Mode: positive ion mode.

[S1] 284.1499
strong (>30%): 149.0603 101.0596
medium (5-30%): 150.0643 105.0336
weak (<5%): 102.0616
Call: Ion C14H22NO5+, likely [M+NH4]+ of C14H18O5; structure open. (p = 0.91). Eluted at 4.0 min.
Possible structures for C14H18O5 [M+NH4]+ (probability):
  12% 2-(2-propanoyloxyethoxy)ethyl benzoate, CCC(=O)OCCOCCOC(=O)c1ccccc1
  88% none of these
Peaks:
  101.0596: C5H9O2+
  105.0336: C7H5O+
  149.0603: C9H9O2+

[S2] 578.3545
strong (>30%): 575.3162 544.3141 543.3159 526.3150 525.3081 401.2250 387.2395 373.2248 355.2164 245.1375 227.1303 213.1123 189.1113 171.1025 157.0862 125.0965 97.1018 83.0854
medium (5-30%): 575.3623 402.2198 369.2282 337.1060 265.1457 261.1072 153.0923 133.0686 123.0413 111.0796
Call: Ion formula C28H52NO11+; adduct and structure open. (p = 0.93). Eluted at 4.2 min.
Peaks:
  83.0854: C6H11+
  97.1018: C7H13+
  125.0965: C8H13O+
  153.0923: C9H13O2+
  157.0862: C8H13O3+
  171.1025: C9H15O3+
  213.1123: C11H17O4+
  227.1303: C15H17NO+•
  265.1457: C18H19NO+•
  369.2282: C20H33O6+
  373.2248: C19H33O7+
  387.2395: C20H35O7+
  525.3081: C28H45O9+ (loss of 2 H2O + NH3)
  526.3150: C28H46O9+•
  543.3159: C28H47O10+ (loss of H2O + NH3)
  544.3141: C27H46NO10+ (loss of CH6O)

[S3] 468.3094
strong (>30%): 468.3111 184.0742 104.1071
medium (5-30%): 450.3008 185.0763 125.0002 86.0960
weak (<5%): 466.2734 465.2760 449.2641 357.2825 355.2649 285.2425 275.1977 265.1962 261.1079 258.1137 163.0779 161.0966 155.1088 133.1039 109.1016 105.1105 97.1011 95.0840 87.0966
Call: Lipid: LPC 14:0 (C22H46NO7P, [M+H]+). Eluted at 4.6 min.
Peaks:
  86.0960: C5H12N+
  104.1071: C5H14NO+
  125.0002: C2H6O4P+
  184.0742: C5H15NO4P+
  450.3008: C22H45NO6P+ (loss of H2O)
  468.3111: C22H47NO7P+ precursor

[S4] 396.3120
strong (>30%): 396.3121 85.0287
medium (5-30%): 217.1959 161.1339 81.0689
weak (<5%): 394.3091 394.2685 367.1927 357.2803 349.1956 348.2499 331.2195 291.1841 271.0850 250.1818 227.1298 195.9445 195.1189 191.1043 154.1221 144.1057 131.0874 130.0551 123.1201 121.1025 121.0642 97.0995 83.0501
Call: Ion formula C23H42NO4+; adduct and structure open. Likely class: Fatty Acyls. (p = 0.93). Eluted at 4.6 min.
Peaks:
  83.0501: C5H7O+
  85.0287: C4H5O2+
  121.0642: C8H9O+
  154.1221: C9H16NO+
  161.1339: C12H17+
  217.1959: C16H25+
  250.1818: C15H24NO2+

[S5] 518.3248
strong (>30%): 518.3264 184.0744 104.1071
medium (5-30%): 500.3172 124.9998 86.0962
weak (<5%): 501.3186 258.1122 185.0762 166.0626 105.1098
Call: lysophosphatidylcholine; LPC 18:3; C26H48NO7P; [M+H]+. Eluted at 4.7 min.
Peaks:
  86.0962: C5H12N+
  104.1071: C5H14NO+
  124.9998: C2H6O4P+
  184.0744: C5H15NO4P+
  500.3172: C26H47NO6P+ (loss of H2O)
  518.3264: C26H49NO7P+ precursor

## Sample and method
Organism: Homo sapiens
Mass spectrometer: maXis
Preparation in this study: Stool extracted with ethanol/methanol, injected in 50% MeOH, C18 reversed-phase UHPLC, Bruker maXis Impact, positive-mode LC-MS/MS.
Clinical group: rotavirus vaccine non-responder
Material: stool
Recent antibiotic use: Never
Extract: ethanol extraction
Study: CMI - UVA Fecal Metabolomics 10.11.2018
Repository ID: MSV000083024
